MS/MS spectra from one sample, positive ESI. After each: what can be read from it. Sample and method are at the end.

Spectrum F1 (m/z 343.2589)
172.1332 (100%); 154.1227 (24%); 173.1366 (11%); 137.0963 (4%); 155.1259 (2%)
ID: Fragments: 172.1332 C9H18NO2+, 154.1227 C9H16NO+, 137.0963 C9H13O+. Composition C18H35N2O4+; not identified further. Likely class: Carboxylic acids and derivatives. Estimated probability 1.00. RT 62 s.

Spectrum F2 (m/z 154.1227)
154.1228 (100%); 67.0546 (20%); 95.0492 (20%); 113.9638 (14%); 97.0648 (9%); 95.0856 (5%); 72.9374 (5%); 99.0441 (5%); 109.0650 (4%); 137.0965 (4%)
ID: Fragments: 137.0965 C9H13O+, 109.0650 C7H9O+, 97.0648 C6H9O+, 95.0856 C7H11+, 95.0492 C6H7O+, 67.0546 C5H7+. Composition C9H16NO+; not identified further. Estimated probability 0.98. RT 82 s.
Structure candidates for C9H17NO2 [M+H-H2O]+, most likely first: gabapentin, NCC1(CC(=O)O)CCCCC1 0.22; not listed 0.78

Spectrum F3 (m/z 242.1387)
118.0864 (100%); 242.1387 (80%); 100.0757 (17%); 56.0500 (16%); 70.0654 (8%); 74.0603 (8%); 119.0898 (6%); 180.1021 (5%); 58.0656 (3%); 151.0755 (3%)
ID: Main product ions: 118.0864 C5H12NO2+, 100.0757 C5H10NO+. Composition C12H20NO4+; not identified further. Estimated probability 1.00. RT 87 s.

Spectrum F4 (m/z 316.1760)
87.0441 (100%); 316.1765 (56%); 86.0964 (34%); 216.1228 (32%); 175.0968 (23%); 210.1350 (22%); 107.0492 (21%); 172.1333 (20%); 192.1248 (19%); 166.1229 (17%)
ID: Ion formula probably C15H26NO6+. Another ion of the same compound would help confirm this. Estimated probability 0.83. RT 88 s.

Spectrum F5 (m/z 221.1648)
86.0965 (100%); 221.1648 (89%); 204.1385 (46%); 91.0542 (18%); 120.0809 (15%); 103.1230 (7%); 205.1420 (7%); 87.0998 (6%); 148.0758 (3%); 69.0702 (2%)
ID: Peaks explained: 204.1385 C13H18NO+, 86.0965 C5H12N+. C13H21N2O+; most likely C13H20N2O as [M+H]+. No structure assigned. Estimated probability 0.99. RT 112 s.
Structure candidates for C13H20N2O [M+H]+, most likely first: N-(5-aminopentyl)-2-phenylacetamide, NCCCCCNC(=O)Cc1ccccc1 (in silico) 0.23; not listed 0.77

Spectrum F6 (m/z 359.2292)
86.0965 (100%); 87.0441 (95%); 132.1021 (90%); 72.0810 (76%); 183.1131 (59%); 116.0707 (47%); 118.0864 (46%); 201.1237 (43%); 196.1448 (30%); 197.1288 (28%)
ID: Assigned ions: 132.1021 C6H14NO2+, 87.0441 C4H7O2+, 86.0965 C5H12N+, 72.0810 C4H10N+. C16H31N4O5+; most likely C16H30N4O5 as [M+H]+. No structure assigned. Estimated probability 0.99. RT 125 s.

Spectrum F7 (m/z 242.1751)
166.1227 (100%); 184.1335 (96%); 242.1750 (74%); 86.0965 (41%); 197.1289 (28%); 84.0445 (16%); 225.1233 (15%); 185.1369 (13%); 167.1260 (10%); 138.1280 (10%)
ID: Fragments: 184.1335 C10H18NO2+, 166.1227 C10H16NO+. C13H24NO3+; most likely C13H23NO3 as [M+H]+. No structure assigned. Estimated probability 0.93. RT 126 s.

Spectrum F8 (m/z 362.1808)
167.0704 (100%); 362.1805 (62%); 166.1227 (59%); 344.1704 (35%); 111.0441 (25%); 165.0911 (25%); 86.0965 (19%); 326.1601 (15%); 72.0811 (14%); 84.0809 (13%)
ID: Fragments: 344.1704 C16H26NO7+, 167.0704 C9H11O3+, 166.1227 C10H16NO+, 111.0441 C6H7O2+. Ion formula probably C16H28NO8+. Estimated probability 0.89. RT 130 s.

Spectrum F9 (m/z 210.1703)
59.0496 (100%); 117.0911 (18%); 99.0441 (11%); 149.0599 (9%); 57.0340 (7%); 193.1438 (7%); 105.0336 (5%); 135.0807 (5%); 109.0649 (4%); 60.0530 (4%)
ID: Assigned ions: 117.0911 C6H13O2+, 99.0441 C5H7O2+, 59.0496 C3H7O+. C9H24NO4+; most likely C9H20O4 as [M+NH4]+. No structure assigned. Estimated probability 0.93. RT 132 s.

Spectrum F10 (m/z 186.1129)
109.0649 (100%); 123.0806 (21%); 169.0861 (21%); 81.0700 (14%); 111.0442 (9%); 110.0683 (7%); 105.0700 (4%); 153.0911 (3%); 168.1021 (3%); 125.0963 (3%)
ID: Fragment formulas: 123.0806 C8H11O+, 109.0649 C7H9O+. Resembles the [M+H]+ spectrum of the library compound (NCC1(CC(=O)O)CC2CCCC21, m/z 184.1332); the precursor differs by +O -CH2. So [M+H]+ of C9H15NO3. The formula is firmer than the structure. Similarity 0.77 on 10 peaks. RT 143 s.

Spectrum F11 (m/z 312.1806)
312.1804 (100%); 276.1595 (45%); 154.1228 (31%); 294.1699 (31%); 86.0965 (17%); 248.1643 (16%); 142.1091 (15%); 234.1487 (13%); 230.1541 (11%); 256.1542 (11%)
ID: Peaks explained: 294.1699 C16H24NO4+, 276.1595 C16H22NO3+, 154.1228 C9H16NO+. Composition C16H26NO5+; not identified further. Estimated probability 0.99. RT 145 s.

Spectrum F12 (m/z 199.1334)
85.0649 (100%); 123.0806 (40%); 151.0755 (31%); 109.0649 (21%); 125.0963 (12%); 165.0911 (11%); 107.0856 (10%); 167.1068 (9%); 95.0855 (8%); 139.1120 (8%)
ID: Peaks explained: 151.0755 C9H11O2+, 123.0806 C8H11O+, 85.0649 C5H9O+. C11H19O3+; most likely C11H18O3 as [M+H]+. No structure assigned. Estimated probability 0.92. RT 156 s.

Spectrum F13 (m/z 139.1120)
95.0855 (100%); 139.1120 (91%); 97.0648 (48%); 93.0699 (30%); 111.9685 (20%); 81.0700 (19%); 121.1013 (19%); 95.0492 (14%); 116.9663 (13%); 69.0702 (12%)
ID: Fragments: 121.1013 C9H13+, 97.0648 C6H9O+, 95.0855 C7H11+, 95.0492 C6H7O+, 93.0699 C7H9+, 81.0700 C6H9+. Composition C9H15O+; not identified further. Estimated probability 1.00. RT 156 s.

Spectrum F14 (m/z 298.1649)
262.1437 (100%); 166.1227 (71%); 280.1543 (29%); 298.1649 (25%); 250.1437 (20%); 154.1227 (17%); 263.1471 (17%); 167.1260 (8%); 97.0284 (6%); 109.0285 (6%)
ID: Assigned ions: 280.1543 C15H22NO4+, 262.1437 C15H20NO3+, 250.1437 C14H20NO3+, 166.1227 C10H16NO+. Composition C15H24NO5+; not identified further. Estimated probability 0.95. RT 163 s.

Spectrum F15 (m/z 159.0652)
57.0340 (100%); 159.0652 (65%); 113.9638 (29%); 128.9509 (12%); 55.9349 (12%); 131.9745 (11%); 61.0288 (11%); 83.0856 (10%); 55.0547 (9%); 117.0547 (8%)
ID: Assigned ions: 117.0547 C5H9O3+, 61.0288 C2H5O2+, 57.0340 C3H5O+, 55.0547 C4H7+. Composition C7H11O4+; not identified further. Possibly formed in the source. Estimated probability 0.93. RT 175 s.

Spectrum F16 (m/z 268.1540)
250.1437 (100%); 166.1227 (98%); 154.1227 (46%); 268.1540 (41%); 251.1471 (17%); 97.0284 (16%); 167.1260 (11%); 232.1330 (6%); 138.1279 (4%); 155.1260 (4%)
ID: Peaks explained: 250.1437 C14H20NO3+, 232.1330 C14H18NO2+, 166.1227 C10H16NO+, 154.1227 C9H16NO+, 138.1279 C9H16N+, 97.0284 C5H5O2+. Composition C14H22NO4+; not identified further. Estimated probability 0.99. RT 175 s.

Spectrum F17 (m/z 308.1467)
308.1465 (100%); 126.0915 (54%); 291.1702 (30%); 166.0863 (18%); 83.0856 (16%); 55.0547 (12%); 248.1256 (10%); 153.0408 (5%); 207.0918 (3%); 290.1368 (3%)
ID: Composition C14H23NNaO5+; not identified further. Another ion of the same compound would help confirm this. Estimated probability 0.95. RT 180 s.

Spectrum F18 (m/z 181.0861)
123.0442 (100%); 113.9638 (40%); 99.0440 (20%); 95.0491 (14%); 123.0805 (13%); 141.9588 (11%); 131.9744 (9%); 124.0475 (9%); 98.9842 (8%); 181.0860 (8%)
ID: Assigned ions: 123.0442 C7H7O2+, 99.0440 C5H7O2+. Composition C10H13O3+; not identified further. Estimated probability 0.99. RT 183 s.

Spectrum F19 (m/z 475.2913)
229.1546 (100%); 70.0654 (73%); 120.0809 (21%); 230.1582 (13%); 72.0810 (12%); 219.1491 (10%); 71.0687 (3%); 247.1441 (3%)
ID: Assigned ions: 229.1546 C11H21N2O3+, 120.0809 C8H10N+, 72.0810 C4H10N+, 70.0654 C4H8N+. Composition C25H39N4O5+; not identified further. Estimated probability 1.00. RT 184 s.

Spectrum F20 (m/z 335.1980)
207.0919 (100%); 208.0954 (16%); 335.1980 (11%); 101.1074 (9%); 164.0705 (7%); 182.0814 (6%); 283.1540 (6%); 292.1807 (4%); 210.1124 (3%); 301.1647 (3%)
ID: C19H23N6+; most likely C19H22N6 as [M+H]+. No structure assigned. Estimated probability 0.97. RT 187 s.
Structure candidates for C19H22N6 [M+H]+, most likely first: CCCCC(N)=NCc1ccc(-c2ccccc2-c2nn[nH]n2)cc1 0.29; CN1CCN(Cc2ccc(-c3ccccc3-c3nn[nH]n3)cc2)CC1 0.17; not listed 0.54

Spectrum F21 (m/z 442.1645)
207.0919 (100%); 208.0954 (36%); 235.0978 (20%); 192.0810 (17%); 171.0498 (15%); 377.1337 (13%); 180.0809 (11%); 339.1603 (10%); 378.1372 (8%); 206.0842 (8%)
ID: No annotation. RT 220 s.

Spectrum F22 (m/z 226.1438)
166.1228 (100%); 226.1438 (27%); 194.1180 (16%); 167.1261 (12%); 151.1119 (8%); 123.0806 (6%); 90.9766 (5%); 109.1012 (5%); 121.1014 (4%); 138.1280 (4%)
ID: Assigned ions: 194.1180 C11H16NO2+, 166.1228 C10H16NO+, 151.1119 C10H15O+, 123.0806 C8H11O+. C12H20NO3+; most likely C12H19NO3 as [M+H]+. No structure assigned. Estimated probability 0.94. RT 222 s.
Structure candidates for C12H19NO3 [M+H]+, most likely first: methyl 2-(3-oxo-2-azaspiro[4.5]decan-2-yl)acetate, COC(=O)CN1CC2(CCCCC2)CC1=O (in silico) 0.20; not listed 0.80

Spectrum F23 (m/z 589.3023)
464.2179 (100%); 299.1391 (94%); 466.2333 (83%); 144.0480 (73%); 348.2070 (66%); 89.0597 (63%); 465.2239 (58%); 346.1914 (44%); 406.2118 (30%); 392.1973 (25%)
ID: Assigned ions: 466.2333 C26H32N3O5+, 464.2179 C26H30N3O5+, 299.1391 C17H19N2O3+. C33H41N4O6+; most likely C33H40N4O6 as [M+H]+. No structure assigned. Estimated probability 0.93. RT 226 s.

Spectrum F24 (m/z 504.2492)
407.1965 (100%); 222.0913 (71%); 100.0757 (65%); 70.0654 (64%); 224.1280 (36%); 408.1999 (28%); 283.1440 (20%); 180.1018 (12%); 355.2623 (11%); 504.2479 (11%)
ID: Fragment formulas: 407.1965 C24H27N2O4+, 222.0913 C15H12NO+. C29H34N3O5+; most likely C29H33N3O5 as [M+H]+. No structure assigned. Estimated probability 0.99. RT 231 s.
Structure candidates for C29H33N3O5 [M+H]+, most likely first: COc1ccccc1OCCNCC(COc1cccc2[nH]c3ccccc3c12)OC(=O)C1CCCN1 (in silico) 0.09; COc1ccccc1OCCN(CC(O)COc1cccc2[nH]c3ccccc3c12)C(=O)C1CCCN1 (in silico) 0.08; not listed 0.83

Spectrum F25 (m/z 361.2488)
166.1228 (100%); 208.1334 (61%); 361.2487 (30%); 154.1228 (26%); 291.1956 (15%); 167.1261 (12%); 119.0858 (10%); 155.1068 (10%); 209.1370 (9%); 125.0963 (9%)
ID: Fragments: 208.1334 C12H18NO2+, 166.1228 C10H16NO+, 154.1228 C9H16NO+. C21H33N2O3+; most likely C21H32N2O3 as [M+H]+. No structure assigned. Estimated probability 0.93. RT 247 s.

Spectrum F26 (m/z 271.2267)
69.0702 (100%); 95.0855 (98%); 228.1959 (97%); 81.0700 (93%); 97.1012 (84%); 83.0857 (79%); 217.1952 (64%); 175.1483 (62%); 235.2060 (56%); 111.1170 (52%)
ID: Assigned ions: 97.1012 C7H13+, 95.0855 C7H11+, 81.0700 C6H9+, 69.0702 C5H9+. Composition C16H31O3+; not identified further. Estimated probability 0.99. RT 247 s.

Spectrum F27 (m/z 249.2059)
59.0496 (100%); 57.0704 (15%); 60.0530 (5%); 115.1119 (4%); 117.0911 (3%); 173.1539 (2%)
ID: Fragment formulas: 115.1119 C7H15O+, 59.0496 C3H7O+, 57.0704 C4H9+. C13H29O4+; most likely C13H28O4 as [M+H]+. No structure assigned. Likely class: Organooxygen compounds. Estimated probability 0.99. RT 249 s.
Structure candidates for C13H28O4 [M+H]+, most likely first: Tri(propylene glycol) butyl ether, CCCCOCC(C)OCC(C)OCC(C)O 0.11; 2-[2-(2-butoxypropoxy)propoxy]propan-1-ol, CCCCOC(C)COC(C)COC(C)CO 0.04; 3-[3-(3-butoxypropoxy)propoxy]propan-1-ol, CCCCOCCCOCCCOCCCO 0.03; not listed 0.82

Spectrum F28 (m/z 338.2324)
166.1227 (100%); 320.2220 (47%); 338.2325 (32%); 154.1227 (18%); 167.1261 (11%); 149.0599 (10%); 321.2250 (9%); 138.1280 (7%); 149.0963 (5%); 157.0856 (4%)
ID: Assigned ions: 320.2220 C19H30NO3+, 166.1227 C10H16NO+. Composition C19H32NO4+; not identified further. Estimated probability 1.00. RT 252 s.

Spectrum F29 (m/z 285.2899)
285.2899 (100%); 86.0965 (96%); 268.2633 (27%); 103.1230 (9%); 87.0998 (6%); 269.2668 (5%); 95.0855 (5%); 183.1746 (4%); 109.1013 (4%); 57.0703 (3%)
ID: Main product ions: 268.2633 C17H34NO+, 183.1746 C12H23O+, 103.1230 C5H15N2+, 95.0855 C7H11+, 86.0965 C5H12N+. C17H37N2O+; most likely C17H36N2O as [M+H]+. No structure assigned. Estimated probability 0.99. RT 254 s.
Structure candidates for C17H36N2O [M+H]+, most likely first: N-(5-aminopentyl)dodecanamide, CCCCCCCCCCCC(=O)NCCCCCN (in silico) 0.09; 7-amino-N-decylheptanamide, CCCCCCCCCCNC(=O)CCCCCCN 0.05; N-(6-aminohexyl)undecanamide, CCCCCCCCCCC(=O)NCCCCCCN 0.03; not listed 0.83

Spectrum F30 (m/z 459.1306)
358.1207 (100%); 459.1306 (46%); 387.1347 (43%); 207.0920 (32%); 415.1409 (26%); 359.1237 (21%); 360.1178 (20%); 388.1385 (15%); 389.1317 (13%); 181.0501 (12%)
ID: C22H21ClN6O2, seen as [M+Na]+; assigned to Losartan carboxylic acid, CCCCc1nc(Cl)c(C(=O)O)n1Cc1ccc(-c2ccccc2-c2nn[nH]n2)cc1. Estimated probability 0.97. RT 258 s.
Structure candidates for C22H21ClN6O2 [M+Na]+, most likely first: Losartan carboxylic acid, CCCCc1nc(Cl)c(C(=O)O)n1Cc1ccc(-c2ccccc2-c2nn[nH]n2)cc1 0.97; not listed 0.03

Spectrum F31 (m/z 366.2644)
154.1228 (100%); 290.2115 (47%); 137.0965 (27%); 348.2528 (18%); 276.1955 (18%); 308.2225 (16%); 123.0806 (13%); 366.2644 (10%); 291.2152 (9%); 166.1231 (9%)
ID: C21H36NO4+; most likely C21H35NO4 as [M+H]+. No structure assigned. Estimated probability 0.81. RT 266 s.

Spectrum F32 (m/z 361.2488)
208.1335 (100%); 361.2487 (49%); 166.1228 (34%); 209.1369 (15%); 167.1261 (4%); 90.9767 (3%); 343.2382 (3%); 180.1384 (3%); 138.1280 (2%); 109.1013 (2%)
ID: C21H33N2O3+; most likely C21H32N2O3 as [M+H]+. No structure assigned. Estimated probability 0.72. RT 269 s.
Structure candidates for C21H32N2O3 [M+H]+, most likely first: O=C(CN1CC2(CCCCC2)CC1=O)CN1CC2(CCCCC2)CC1=O (in silico) 0.13; not listed 0.87

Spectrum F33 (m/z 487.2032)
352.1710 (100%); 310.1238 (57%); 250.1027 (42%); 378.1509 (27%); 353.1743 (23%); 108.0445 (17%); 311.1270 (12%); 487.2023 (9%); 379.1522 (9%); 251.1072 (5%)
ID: Main product ions: 378.1509 C23H21FNO3+, 250.1027 C17H13FN+, 108.0445 C6H6NO+. C29H28FN2O4+; most likely C29H27FN2O4 as [M+H]+. No structure assigned. Estimated probability 0.96. RT 271 s.
Structure candidates for C29H27FN2O4 [M+H]+, most likely first: CC(C)c1c(C(=O)Nc2ccc(O)cc2)c(-c2ccccc2)c(-c2ccc(F)cc2)n1CCC(=O)O (in silico) 0.22; not listed 0.78

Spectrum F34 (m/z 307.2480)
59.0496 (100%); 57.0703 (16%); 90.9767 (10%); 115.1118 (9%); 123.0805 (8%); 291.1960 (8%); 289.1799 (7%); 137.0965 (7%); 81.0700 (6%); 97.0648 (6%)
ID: Fragment formulas: 115.1118 C7H15O+, 59.0496 C3H7O+, 57.0703 C4H9+. C16H35O5+; most likely C16H34O5 as [M+H]+. No structure assigned. Likely class: Organooxygen compounds. Estimated probability 0.99. RT 271 s.
Structure candidates for C16H34O5 [M+H]+, most likely first: CCCCOCC(C)OCC(C)OCC(C)OCC(C)O 0.30; 2-[2-[2-(2-butoxypropoxy)propoxy]propoxy]propan-1-ol, CCCCOC(C)COC(C)COC(C)COC(C)CO 0.05; 3-[3-[3-(3-butoxypropoxy)propoxy]propoxy]propan-1-ol, CCCCOCCCOCCCOCCCOCCCO 0.04; 2-[2-[2-(2-butan-2-yloxypropoxy)propoxy]propoxy]propan-1-ol, CCC(C)OC(C)COC(C)COC(C)COC(C)CO 0.04; CC(C)COC(C)COC(C)COC(C)COC(C)CO 0.03; not listed 0.54

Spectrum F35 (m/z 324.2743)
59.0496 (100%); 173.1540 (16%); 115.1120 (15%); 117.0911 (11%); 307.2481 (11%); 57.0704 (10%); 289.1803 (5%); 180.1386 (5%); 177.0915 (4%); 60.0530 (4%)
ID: Peaks explained: 173.1540 C10H21O2+, 59.0496 C3H7O+. C16H38NO5+; most likely C16H34O5 as [M+NH4]+. No structure assigned. Estimated probability 0.96. RT 271 s.
Structure candidates for C16H34O5 [M+NH4]+, most likely first: 3-[3-[3-(3-butoxypropoxy)propoxy]propoxy]propan-1-ol, CCCCOCCCOCCCOCCCOCCCO 0.30; CCCCOCC(C)OCC(C)OCC(C)OCC(C)O 0.20; 2-[2-[2-(2-butoxypropoxy)propoxy]propoxy]propan-1-ol, CCCCOC(C)COC(C)COC(C)COC(C)CO 0.03; not listed 0.47

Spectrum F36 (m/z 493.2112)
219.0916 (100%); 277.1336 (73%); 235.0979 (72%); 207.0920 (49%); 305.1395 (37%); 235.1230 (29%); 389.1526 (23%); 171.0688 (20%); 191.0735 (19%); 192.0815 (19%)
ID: Assigned ions: 277.1336 C18H17N2O+, 235.0979 C14H11N4+, 219.0916 C15H11N2+, 207.0920 C14H11N2+. C26H30ClN6O2+; most likely C26H29ClN6O2 as [M+H]+. No structure assigned. Estimated probability 0.96. RT 278 s.

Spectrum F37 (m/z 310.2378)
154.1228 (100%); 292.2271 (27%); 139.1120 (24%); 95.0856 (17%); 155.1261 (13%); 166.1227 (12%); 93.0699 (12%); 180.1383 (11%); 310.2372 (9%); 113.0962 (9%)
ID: Assigned ions: 292.2271 C18H30NO2+, 154.1228 C9H16NO+. Composition C18H32NO3+; not identified further. Estimated probability 0.99. RT 280 s.

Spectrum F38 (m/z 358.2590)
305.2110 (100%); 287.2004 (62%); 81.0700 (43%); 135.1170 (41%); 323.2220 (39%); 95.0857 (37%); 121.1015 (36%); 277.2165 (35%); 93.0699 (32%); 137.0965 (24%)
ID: Assigned ions: 305.2110 C19H29O3+, 287.2004 C19H27O2+. Composition C19H36NO5+; not identified further. Estimated probability 0.99. RT 280 s.
